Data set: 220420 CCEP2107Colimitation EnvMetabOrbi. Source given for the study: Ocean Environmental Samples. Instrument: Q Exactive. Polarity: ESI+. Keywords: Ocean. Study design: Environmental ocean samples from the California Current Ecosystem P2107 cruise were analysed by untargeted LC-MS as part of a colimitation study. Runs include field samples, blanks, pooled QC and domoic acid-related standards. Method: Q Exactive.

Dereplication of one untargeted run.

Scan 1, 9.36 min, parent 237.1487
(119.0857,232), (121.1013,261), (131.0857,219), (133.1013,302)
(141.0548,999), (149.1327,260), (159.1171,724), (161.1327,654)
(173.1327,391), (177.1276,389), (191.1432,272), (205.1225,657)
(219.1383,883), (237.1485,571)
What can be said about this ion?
Fragments: 219.1383 C14H19O2+, 141.0548 C7H9O3+. C14H21O3+; most likely C14H20O3 as [M+H]+. No structure assigned.

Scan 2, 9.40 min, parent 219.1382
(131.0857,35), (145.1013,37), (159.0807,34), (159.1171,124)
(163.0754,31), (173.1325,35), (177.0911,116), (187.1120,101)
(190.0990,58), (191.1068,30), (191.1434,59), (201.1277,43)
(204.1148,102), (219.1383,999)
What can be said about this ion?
Fragments: 177.0911 C11H13O2+, 159.1171 C12H15+. The ion is C14H19O2+.

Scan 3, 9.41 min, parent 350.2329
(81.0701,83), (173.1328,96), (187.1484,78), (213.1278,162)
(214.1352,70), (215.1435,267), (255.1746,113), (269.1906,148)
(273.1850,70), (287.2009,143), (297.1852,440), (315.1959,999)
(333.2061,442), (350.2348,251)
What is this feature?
C20H32NO4+; most likely C20H28O4 as [M+NH4]+. No structure assigned.

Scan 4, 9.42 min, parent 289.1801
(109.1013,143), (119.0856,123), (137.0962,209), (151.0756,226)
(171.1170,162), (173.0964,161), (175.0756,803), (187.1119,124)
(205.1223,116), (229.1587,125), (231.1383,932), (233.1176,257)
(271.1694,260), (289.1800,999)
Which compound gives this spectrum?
The ion is C18H25O3+. Class: Prenol lipids.

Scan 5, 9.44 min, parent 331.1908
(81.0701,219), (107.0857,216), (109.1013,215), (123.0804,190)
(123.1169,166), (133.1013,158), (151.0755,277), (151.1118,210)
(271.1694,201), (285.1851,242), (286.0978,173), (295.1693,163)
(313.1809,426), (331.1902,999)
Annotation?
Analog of 3,8,12,16-tetramethyl-7,18-dioxatricyclo[13.3.0.06,8]octadeca-2,11,15-trien-17-one (CC1=CCCC2(C)OC2CCC(C)=CC2OC(=O)C(C)=C2CC1); mass difference +13.9793, +O -H2. Likely C20H26O4, observed as [M+H]+. Treat the relationship as a lead only.

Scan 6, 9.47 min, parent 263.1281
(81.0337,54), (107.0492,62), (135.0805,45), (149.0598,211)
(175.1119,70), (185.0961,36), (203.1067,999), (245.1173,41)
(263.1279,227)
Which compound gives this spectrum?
The ion is C15H19O4+.

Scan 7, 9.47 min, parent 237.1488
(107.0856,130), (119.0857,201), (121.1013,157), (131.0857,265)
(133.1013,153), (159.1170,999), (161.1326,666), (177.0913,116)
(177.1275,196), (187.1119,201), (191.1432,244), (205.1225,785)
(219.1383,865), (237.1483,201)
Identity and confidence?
Peaks explained: 219.1383 C14H19O2+, 159.1170 C12H15+. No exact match. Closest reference: Methyl jasmonate, CCC=CCC1C(=O)CCC1CC(=O)OC ([M+H]+ 225.1485), shifted by +12.0000 (+C). Formula C14H20O3, [M+H]+. The formula is firmer than the structure.

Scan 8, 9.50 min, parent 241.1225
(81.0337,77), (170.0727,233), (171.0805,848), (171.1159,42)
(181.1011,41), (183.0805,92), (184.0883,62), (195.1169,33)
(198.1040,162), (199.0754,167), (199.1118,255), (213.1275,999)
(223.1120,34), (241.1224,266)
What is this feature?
The ion is C16H17O2+.

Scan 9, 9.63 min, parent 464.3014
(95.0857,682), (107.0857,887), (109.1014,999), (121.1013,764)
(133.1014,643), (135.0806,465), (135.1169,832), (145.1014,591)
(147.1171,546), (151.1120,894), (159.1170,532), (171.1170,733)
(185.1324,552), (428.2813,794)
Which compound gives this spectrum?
Peaks explained: 151.1120 C10H15O+, 109.1014 C8H13+. The ion is C26H42NO6+.

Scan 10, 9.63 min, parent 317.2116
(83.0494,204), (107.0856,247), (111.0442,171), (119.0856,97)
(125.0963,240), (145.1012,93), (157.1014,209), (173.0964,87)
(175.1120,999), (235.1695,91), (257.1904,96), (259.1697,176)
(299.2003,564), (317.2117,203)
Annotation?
The ion is C20H29O3+.

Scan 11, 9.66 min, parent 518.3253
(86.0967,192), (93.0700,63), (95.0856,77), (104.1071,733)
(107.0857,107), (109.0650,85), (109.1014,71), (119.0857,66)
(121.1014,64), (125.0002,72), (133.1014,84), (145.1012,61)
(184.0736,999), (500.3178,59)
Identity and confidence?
Fragments are those of a lysophosphatidylcholine. Mass fits LPC 18:3, C26H48NO7P, as [M+H]+.

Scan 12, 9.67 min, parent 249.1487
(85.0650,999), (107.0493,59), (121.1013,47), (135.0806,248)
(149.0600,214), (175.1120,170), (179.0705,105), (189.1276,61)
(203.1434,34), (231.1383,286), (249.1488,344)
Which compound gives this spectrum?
The ion is C15H21O3+.

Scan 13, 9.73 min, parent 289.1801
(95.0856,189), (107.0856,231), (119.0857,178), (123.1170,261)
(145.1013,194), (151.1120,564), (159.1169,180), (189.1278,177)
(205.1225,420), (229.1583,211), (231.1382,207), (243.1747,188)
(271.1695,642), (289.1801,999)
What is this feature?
The ion is C18H25O3+.

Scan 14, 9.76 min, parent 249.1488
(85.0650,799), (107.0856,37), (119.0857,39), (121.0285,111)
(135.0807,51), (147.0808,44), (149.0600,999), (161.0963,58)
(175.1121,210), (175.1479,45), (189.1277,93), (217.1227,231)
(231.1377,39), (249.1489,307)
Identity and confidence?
The ion is C15H21O3+.

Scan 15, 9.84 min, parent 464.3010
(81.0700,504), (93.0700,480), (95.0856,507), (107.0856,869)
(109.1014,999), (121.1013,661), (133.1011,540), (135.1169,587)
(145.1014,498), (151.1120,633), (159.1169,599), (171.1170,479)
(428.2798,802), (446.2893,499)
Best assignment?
Fragment formulas: 428.2798 C26H38NO4+, 159.1169 C12H15+, 151.1120 C10H15O+, 121.1013 C9H13+, 109.1014 C8H13+, 107.0856 C8H11+. The ion is C26H42NO6+.

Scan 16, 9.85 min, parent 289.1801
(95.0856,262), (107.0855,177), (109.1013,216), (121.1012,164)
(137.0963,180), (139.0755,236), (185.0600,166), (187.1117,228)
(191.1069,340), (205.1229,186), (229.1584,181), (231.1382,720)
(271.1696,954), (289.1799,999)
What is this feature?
The ion is C18H25O3+.

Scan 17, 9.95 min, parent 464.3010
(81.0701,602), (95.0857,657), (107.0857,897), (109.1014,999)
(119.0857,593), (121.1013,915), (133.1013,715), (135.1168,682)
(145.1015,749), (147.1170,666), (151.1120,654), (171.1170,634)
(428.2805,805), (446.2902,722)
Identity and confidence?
Fragments: 121.1013 C9H13+, 109.1014 C8H13+, 107.0857 C8H11+. The ion is C26H42NO6+.

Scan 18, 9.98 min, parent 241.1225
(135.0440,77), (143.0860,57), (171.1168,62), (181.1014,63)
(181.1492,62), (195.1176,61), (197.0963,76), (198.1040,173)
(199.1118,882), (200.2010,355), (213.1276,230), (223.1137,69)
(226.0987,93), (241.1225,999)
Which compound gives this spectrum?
The ion is C16H17O2+.

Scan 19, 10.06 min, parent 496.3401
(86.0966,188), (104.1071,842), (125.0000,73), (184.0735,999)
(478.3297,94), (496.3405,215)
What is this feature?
Level 3: LPC 16:0 | C24H50NO7P | [M+H]+.

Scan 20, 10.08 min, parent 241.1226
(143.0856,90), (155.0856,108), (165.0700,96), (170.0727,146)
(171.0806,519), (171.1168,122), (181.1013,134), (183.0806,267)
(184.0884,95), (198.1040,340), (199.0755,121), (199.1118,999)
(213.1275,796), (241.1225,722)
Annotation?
The ion is C16H17O2+.
